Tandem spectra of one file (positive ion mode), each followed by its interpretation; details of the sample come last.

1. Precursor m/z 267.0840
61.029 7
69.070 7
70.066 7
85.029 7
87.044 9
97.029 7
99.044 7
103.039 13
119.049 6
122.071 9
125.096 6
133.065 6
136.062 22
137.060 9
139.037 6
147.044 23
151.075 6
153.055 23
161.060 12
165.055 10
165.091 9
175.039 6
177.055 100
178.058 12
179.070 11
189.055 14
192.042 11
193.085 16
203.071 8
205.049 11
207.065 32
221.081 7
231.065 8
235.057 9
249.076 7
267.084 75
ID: Composition C11H16NaO6+; not identified further. This ion alone may not settle the call. (p = 0.94). Retention time: 27 s.
Peak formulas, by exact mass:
- 61.029: C2H5O2+
- 69.070: C5H9+ (C6H7NaO6 lost)
- 85.029: C4H5O2+ (C7H11NaO4 lost)
- 87.044: C4H7O2+ (C7H9NaO4 lost)
- 97.029: C5H5O2+ (C6H11NaO4 lost)
- 99.044: C5H7O2+ (C6H9NaO4 lost)
- 103.039: C4H7O3+ (C7H9NaO3 lost)
- 119.049: C8H7O+ (C3H9NaO5 lost)
- 125.096: C8H13O+ (C3H3NaO5 lost)
- 133.065: C9H9O+ (C2H7NaO5 lost)
- 137.060: C8H9O2+ (C3H7NaO4 lost)
- 139.037: C5H8NaO3+ (C6H8O3 lost)
- 147.044: C9H7O2+ (C2H9NaO4 lost)
- 151.075: C9H11O2+ (C2H5NaO4 lost)
- 153.055: C8H9O3+ (C3H7NaO3 lost)
- 161.060: C10H9O2+ (CH7NaO4 lost)
- 165.055: C9H9O3+ (C2H7NaO3 lost)
- 165.091: C10H13O2+ (CH3NaO4 lost)
- 175.039: C10H7O3+ (CH9NaO3 lost)
- 177.055: C10H9O3+ (CH7NaO3 lost)
- 179.070: C10H11O3+ (CH5NaO3 lost)
- 189.055: C11H9O3+ (H7NaO3 lost)
- 193.085: C11H13O3+ (H3NaO3 lost)
- 207.065: C11H11O4+ (H5NaO2 lost)
- 235.057: C10H12NaO5+ (CH4O lost)
- 267.084: precursor

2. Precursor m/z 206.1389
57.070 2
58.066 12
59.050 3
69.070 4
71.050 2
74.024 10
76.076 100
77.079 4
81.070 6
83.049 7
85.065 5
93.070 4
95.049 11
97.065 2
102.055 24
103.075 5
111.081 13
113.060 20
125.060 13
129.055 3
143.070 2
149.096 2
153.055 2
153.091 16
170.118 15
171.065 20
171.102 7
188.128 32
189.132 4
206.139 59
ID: Composition C9H20NO4+; not identified further. (p = 1.00). Retention time: 35 s.
Peak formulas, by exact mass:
- 58.066: C3H8N+ (C6H12O4 lost)
- 74.024: C2H4NO2+ (C7H16O2 lost)
- 76.076: C3H10NO+ (C6H10O3 lost)
- 81.070: C6H9+ (C3H11NO4 lost)
- 83.049: C5H7O+ (C4H13NO3 lost)
- 85.065: C5H9O+ (C4H11NO3 lost)
- 95.049: C6H7O+ (C3H13NO3 lost)
- 102.055: C4H8NO2+ (C5H12O2 lost)
- 103.075: C5H11O2+ (C4H9NO2 lost)
- 111.081: C7H11O+ (C2H9NO3 lost)
- 113.060: C6H9O2+ (C3H11NO2 lost)
- 125.060: C7H9O2+ (C2H11NO2 lost)
- 153.091: C9H13O2+ (2 H2O + NH3 lost)
- 170.118: C9H16NO2+ (2 H2O lost)
- 171.102: C9H15O3+ (H2O + NH3 lost)
- 188.128: C9H18NO3+ (H2O lost)
- 206.139: precursor

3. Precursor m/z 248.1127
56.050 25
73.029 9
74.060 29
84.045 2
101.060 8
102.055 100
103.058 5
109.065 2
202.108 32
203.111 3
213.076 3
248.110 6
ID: Best ion formula, uncertain: C10H18NO6+. Class: Carboxylic acids and derivatives. (p = 0.69). Retention time: 36 s.
Peak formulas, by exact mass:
- 56.050: C3H6N+ (C7H12O6 lost)
- 73.029: C3H5O2+ (C7H13NO4 lost)
- 74.060: C3H8NO+ (C7H10O5 lost)
- 101.060: C5H9O2+ (C5H9NO4 lost)
- 102.055: C4H8NO2+ (C6H10O4 lost)
- 202.108: C9H16NO4+ (CH2O2 lost)

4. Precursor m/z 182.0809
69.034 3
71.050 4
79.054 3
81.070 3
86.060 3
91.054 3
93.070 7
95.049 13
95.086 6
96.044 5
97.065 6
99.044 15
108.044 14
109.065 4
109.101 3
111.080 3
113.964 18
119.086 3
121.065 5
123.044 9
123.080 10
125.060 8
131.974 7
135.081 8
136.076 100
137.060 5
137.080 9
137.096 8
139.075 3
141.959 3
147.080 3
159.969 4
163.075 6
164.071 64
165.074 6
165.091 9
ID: C9H12NO3+; most likely C9H11NO3 as [M+H]+. No structure assigned. (p = 0.86). Retention time: 49 s.
Peak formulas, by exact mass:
- 71.050: C4H7O+ (C5H5NO2 lost)
- 93.070: C7H9+ (C2H3NO3 lost)
- 95.049: C6H7O+ (C3H5NO2 lost)
- 95.086: C7H11+ (C2HNO3 lost)
- 96.044: C5H6NO+ (C4H6O2 lost)
- 97.065: C6H9O+ (C3H3NO2 lost)
- 99.044: C5H7O2+ (C4H5NO lost)
- 108.044: C6H6NO+ (C3H6O2 lost)
- 109.065: C7H9O+ (C2H3NO2 lost)
- 121.065: C8H9O+ (CH3NO2 lost)
- 123.044: C7H7O2+ (C2H5NO lost)
- 125.060: C7H9O2+ (C2H3NO lost)
- 136.076: C8H10NO+ (CH2O2 lost)
- 137.060: C8H9O2+ (CH3NO lost)
- 164.071: C9H10NO2+ (H2O lost)

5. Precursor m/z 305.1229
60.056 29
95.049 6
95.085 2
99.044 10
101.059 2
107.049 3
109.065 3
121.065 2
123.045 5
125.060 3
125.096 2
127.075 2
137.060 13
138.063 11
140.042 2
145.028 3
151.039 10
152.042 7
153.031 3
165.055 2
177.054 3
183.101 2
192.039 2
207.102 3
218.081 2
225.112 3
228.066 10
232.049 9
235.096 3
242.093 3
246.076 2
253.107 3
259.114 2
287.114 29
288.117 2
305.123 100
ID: Formula C13H20O8 ([M+H]+), rings plus double bonds: 4. No structure assigned. Retention time: 51 s.
Peak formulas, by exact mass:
- 95.049: C6H7O+
- 95.085: C7H11+
- 99.044: C5H7O2+
- 101.059: C5H9O2+
- 107.049: C7H7O+ (C6H14O7 lost)
- 109.065: C7H9O+ (C6H12O7 lost)
- 121.065: C8H9O+ (C5H12O7 lost)
- 123.045: C7H7O2+ (C6H14O6 lost)
- 125.060: C7H9O2+ (C6H12O6 lost)
- 125.096: C8H13O+ (C5H8O7 lost)
- 127.075: C7H11O2+ (C6H10O6 lost)
- 137.060: C8H9O2+ (C5H12O6 lost)
- 145.028: C9H5O2+ (C4H16O6 lost)
- 151.039: C8H7O3+ (C5H14O5 lost)
- 165.055: C9H9O3+ (C4H12O5 lost)
- 177.054: C10H9O3+ (C3H12O5 lost)
- 183.101: C10H15O3+ (C3H6O5 lost)
- 207.102: C12H15O3+ (CH6O5 lost)
- 225.112: C12H17O4+ (CH4O4 lost)
- 287.114: C13H19O7+ (H2O lost)
- 305.123: precursor

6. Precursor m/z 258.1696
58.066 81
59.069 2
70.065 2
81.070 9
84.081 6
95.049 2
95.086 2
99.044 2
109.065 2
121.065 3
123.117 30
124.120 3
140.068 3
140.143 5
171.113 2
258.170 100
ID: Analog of 2,2,6,6-Tetramethyl-4-piperidinyl methacrylate (C=C(C)C(=O)OC1CC(C)(C)NC(C)(C)C1); mass difference +31.9898, +O2. Ion C13H24NO4+, neutral C13H23NO4. Likely change: two more oxygens. The scaffold is a hypothesis. Retention time: 51 s.
Peak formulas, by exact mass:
- 58.066: C3H8N+
- 81.070: C6H9+ (C7H15NO4 lost)
- 84.081: C5H10N+ (C8H14O4 lost)
- 95.086: C7H11+ (C6H13NO4 lost)
- 99.044: C5H7O2+ (C8H17NO2 lost)
- 123.117: C9H15+ (C4H9NO4 lost)
- 140.143: C9H18N+ (C4H6O4 lost)
- 258.170: precursor

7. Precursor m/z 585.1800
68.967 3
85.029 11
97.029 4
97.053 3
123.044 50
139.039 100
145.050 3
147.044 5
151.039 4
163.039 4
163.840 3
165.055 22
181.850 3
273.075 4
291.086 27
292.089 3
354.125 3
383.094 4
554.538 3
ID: C26H33O15+; most likely C26H32O15 as [M+H]+. No structure assigned. Class: Flavonoids. (p = 0.96). Retention time: 56 s.
Peak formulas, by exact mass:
- 85.029: C4H5O2+
- 97.029: C5H5O2+
- 123.044: C7H7O2+
- 139.039: C7H7O3+
- 147.044: C9H7O2+
- 163.039: C9H7O3+
- 165.055: C9H9O3+
- 291.086: C15H15O6+

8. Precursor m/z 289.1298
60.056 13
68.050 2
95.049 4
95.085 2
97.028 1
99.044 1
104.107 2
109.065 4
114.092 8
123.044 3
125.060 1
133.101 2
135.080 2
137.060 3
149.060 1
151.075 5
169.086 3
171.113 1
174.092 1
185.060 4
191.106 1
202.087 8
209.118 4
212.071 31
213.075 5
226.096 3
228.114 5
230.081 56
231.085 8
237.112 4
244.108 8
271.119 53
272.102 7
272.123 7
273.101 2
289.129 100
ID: C14H17N4O3+; most likely C14H16N4O3 as [M+H]+. No structure assigned. (p = 0.79). Retention time: 59 s.
Peak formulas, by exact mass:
- 95.049: C6H7O+ (C8H10N4O2 lost)
- 109.065: C7H9O+ (C7H8N4O2 lost)
- 114.092: C6H12NO+ (C8H5N3O2 lost)
- 123.044: C7H7O2+ (C7H10N4O lost)
- 137.060: C8H9O2+ (C6H8N4O lost)
- 151.075: C9H11O2+ (C5H6N4O lost)
- 169.086: C9H13O3+ (C5H4N4 lost)
- 185.060: C12H9O2+ (C2H8N4O lost)
- 202.087: C12H12NO2+ (C2H5N3O lost)
- 212.071: C13H10NO2+ (CH7N3O lost)
- 226.096: C13H12N3O+ (CH5NO2 lost)
- 228.114: C13H14N3O+ (CH3NO2 lost)
- 230.081: C13H12NO3+ (CH5N3 lost)
- 244.108: C13H14N3O2+ (CH3NO lost)
- 271.119: C14H15N4O2+ (H2O lost)
- 272.102: C14H14N3O3+ (NH3 lost)
- 289.129: precursor

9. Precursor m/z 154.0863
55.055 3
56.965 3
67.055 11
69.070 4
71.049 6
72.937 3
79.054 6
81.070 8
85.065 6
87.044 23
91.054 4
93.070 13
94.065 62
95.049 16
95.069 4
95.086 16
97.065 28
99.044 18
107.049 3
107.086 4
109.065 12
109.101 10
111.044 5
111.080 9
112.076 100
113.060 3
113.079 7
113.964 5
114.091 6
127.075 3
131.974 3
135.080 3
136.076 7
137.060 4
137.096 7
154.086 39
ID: Composition C8H12NO2+; not identified further. (p = 0.99). Retention time: 60 s.
Peak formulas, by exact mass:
- 67.055: C5H7+ (C3H5NO2 lost)
- 71.049: C4H7O+ (C4H5NO lost)
- 79.054: C6H7+ (C2H5NO2 lost)
- 81.070: C6H9+ (C2H3NO2 lost)
- 85.065: C5H9O+ (C3H3NO lost)
- 87.044: C4H7O2+ (C4H5N lost)
- 93.070: C7H9+ (CH3NO2 lost)
- 94.065: C6H8N+ (C2H4O2 lost)
- 95.049: C6H7O+ (C2H5NO lost)
- 95.086: C7H11+ (CHNO2 lost)
- 97.065: C6H9O+ (C2H3NO lost)
- 99.044: C5H7O2+ (C3H5N lost)
- 109.065: C7H9O+ (CH3NO lost)
- 111.044: C6H7O2+ (C2H5N lost)
- 111.080: C7H11O+ (HNCO lost)
- 112.076: C6H10NO+ (C2H2O lost)
- 136.076: C8H10NO+ (H2O lost)
- 137.060: C8H9O2+ (NH3 lost)
- 154.086: precursor

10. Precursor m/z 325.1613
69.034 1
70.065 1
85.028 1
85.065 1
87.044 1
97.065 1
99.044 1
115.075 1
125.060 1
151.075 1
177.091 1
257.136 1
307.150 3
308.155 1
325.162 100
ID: Level 4: C12H24N2O8 | [M+H]+. Retention time: 67 s.
Peak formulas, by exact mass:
- 69.034: C4H5O+
- 70.065: C4H8N+
- 85.028: C4H5O2+
- 85.065: C5H9O+
- 87.044: C4H7O2+
- 97.065: C6H9O+
- 99.044: C5H7O2+
- 115.075: C6H11O2+
- 125.060: C7H9O2+
- 151.075: C9H11O2+ (C3H14N2O6 lost)
- 177.091: C11H13O2+ (CH12N2O6 lost)
- 257.136: C8H21N2O7+ (C4H4O lost)
- 307.150: C12H23N2O7+ (H2O lost)
- 325.162: precursor

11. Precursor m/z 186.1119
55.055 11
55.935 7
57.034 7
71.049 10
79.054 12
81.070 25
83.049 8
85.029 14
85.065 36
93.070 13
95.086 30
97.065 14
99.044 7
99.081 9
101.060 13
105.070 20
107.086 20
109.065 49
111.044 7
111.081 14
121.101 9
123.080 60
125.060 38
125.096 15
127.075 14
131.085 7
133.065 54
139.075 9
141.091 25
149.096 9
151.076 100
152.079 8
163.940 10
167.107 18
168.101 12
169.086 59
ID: Composition C9H16NO3+; not identified further. (p = 0.99). Retention time: 69 s.
Peak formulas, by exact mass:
- 55.055: C4H7+ (C5H9NO3 lost)
- 57.034: C3H5O+ (C6H11NO2 lost)
- 71.049: C4H7O+ (C5H9NO2 lost)
- 79.054: C6H7+ (C3H9NO3 lost)
- 81.070: C6H9+ (C3H7NO3 lost)
- 83.049: C5H7O+ (C4H9NO2 lost)
- 85.029: C4H5O2+ (C5H11NO lost)
- 85.065: C5H9O+ (C4H7NO2 lost)
- 93.070: C7H9+ (C2H7NO3 lost)
- 95.086: C7H11+ (C2H5NO3 lost)
- 97.065: C6H9O+ (C3H7NO2 lost)
- 99.044: C5H7O2+ (C4H9NO lost)
- 99.081: C6H11O+ (C3H5NO2 lost)
- 101.060: C5H9O2+ (C4H7NO lost)
- 105.070: C8H9+ (CH7NO3 lost)
- 107.086: C8H11+ (CH5NO3 lost)
- 109.065: C7H9O+ (C2H7NO2 lost)
- 111.044: C6H7O2+ (C3H9NO lost)
- 111.081: C7H11O+ (C2H5NO2 lost)
- 125.060: C7H9O2+ (C2H7NO lost)
- 125.096: C8H13O+ (CH3NO2 lost)
- 127.075: C7H11O2+ (C2H5NO lost)
- 133.065: C9H9O+ (2 H2O + NH3 lost)
- 139.075: C8H11O2+ (CH5NO lost)
- 141.091: C8H13O2+ (CH3NO lost)
- 151.076: C9H11O2+ (H2O + NH3 lost)
- 169.086: C9H13O3+ (NH3 lost)

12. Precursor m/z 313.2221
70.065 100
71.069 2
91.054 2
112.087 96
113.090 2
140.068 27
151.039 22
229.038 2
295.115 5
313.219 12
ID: No annotation. Retention time: 71 s.

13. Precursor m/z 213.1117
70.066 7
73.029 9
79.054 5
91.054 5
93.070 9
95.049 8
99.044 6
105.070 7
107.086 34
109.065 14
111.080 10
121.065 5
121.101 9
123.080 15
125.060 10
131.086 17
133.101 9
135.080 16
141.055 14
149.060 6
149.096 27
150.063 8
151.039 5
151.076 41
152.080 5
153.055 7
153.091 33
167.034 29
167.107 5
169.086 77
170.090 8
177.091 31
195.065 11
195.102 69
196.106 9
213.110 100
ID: No annotation. Retention time: 77 s.

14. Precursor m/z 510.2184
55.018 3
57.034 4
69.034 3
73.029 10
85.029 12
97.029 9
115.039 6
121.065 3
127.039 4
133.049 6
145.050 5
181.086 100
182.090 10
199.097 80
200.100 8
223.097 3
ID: C21H36NO13+; most likely C21H32O13 as [M+NH4]+. No structure assigned. (p = 0.95). Retention time: 77 s.
Peak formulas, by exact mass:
- 73.029: C3H5O2+
- 85.029: C4H5O2+
- 97.029: C5H5O2+
- 115.039: C5H7O3+
- 127.039: C6H7O3+
- 133.049: C5H9O4+
- 145.050: C6H9O4+
- 181.086: C10H13O3+
- 199.097: C10H15O4+

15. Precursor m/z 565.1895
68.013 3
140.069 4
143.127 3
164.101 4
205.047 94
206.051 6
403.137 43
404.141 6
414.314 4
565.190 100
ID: C25H34NaO13+; most likely C25H34O13 as [M+Na]+. No structure assigned. (p = 0.98). Retention time: 80 s.
Peak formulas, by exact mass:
- 205.047: C9H10NaO4+
- 403.137: C19H24NaO8+ (C6H10O5 lost)
- 565.190: precursor

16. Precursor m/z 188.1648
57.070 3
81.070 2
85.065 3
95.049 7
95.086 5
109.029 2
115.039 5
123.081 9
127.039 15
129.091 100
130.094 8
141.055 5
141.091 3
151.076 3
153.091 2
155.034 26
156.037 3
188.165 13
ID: C10H22NO2+; most likely C10H22NO2 as [M]+. No structure assigned. Class: Organonitrogen compounds. (p = 0.97). Retention time: 85 s.
Peak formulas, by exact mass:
- 95.049: C6H7O+ (C4H15NO lost)
- 95.086: C7H11+ (C3H11NO2 lost)
- 129.091: C7H13O2+ (C3H9N lost)
- 188.165: precursor
Candidates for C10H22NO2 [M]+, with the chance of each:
- trimethyl-[2-(3-methylbutanoyloxy)ethyl]azanium, CC(C)CC(=O)OCC[N+](C)(C)C (0.16)
- trimethyl(2-pentanoyloxyethyl)azanium, CCCCC(=O)OCC[N+](C)(C)C (0.08)
- none of these (0.76)

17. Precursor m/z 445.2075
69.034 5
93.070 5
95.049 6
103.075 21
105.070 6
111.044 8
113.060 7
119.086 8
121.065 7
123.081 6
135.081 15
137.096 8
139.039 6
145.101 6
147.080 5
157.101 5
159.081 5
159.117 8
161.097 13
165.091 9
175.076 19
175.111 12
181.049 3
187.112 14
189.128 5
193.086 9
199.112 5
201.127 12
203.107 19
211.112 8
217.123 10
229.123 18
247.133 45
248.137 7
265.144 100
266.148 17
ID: C21H33O10+; most likely C21H32O10 as [M+H]+. No structure assigned. Class: Prenol lipids. (p = 0.97). Retention time: 89 s.
Peak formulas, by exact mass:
- 69.034: C4H5O+
- 93.070: C7H9+
- 95.049: C6H7O+
- 103.075: C5H11O2+
- 105.070: C8H9+
- 111.044: C6H7O2+
- 113.060: C6H9O2+
- 119.086: C9H11+
- 121.065: C8H9O+
- 135.081: C9H11O+
- 137.096: C9H13O+
- 139.039: C7H7O3+
- 145.101: C11H13+
- 147.080: C10H11O+
- 157.101: C12H13+
- 159.081: C11H11O+
- 159.117: C12H15+
- 161.097: C11H13O+
- 165.091: C10H13O2+
- 175.076: C11H11O2+
- 175.111: C12H15O+
- 187.112: C13H15O+
- 189.128: C13H17O+
- 193.086: C11H13O3+
- 199.112: C14H15O+
- 201.127: C14H17O+
- 203.107: C13H15O2+
- 211.112: C15H15O+
- 217.123: C14H17O2+
- 229.123: C15H17O2+
- 247.133: C15H19O3+ (C6H14O7 lost)
- 265.144: C15H21O4+ (C6H12O6 lost)
Candidates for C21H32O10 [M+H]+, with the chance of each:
- dihydrophaseic acid 4-O-glucoside, CC(C=CC1(O)C2(C)COC1(C)CC(OC1OC(CO)C(O)C(O)C1O)C2)=CC(=O)O (0.46)
- CC1C2(OC3OC(CO)C(O)C(O)C3O)CC34CC(=O)OC3(CC(O)C4C)C1(C)CO2 (0.05)
- none of these (0.49)

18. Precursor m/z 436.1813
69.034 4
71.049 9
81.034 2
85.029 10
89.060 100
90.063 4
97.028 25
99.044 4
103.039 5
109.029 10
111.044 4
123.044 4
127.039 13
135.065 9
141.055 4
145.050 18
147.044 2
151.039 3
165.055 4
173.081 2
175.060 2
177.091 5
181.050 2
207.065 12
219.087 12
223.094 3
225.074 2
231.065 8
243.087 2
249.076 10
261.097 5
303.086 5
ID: C18H30NO11+; most likely C18H26O11 as [M+NH4]+. No structure assigned. Class: Organooxygen compounds. (p = 0.99). Retention time: 91 s.
Peak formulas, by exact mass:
- 71.049: C4H7O+
- 85.029: C4H5O2+
- 89.060: C4H9O2+
- 97.028: C5H5O2+
- 103.039: C4H7O3+
- 109.029: C6H5O2+
- 127.039: C6H7O3+
- 135.065: C5H11O4+
- 141.055: C7H9O3+
- 145.050: C6H9O4+
- 177.091: C11H13O2+
- 207.065: C11H11O4+
- 219.087: C9H15O6+
- 231.065: C13H11O4+
- 261.097: C11H17O7+ (C7H13NO4 lost)
- 303.086: C16H15O6+ (C2H15NO5 lost)

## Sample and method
Organism: Homo sapiens
Mass spectrometer: Q Exactive
Run details: method: C18 reverse phase, positive ESI, Q Exactive; material: oral cavity swab; time: day 7; extract: ethanol-water (9:1)
MassIVE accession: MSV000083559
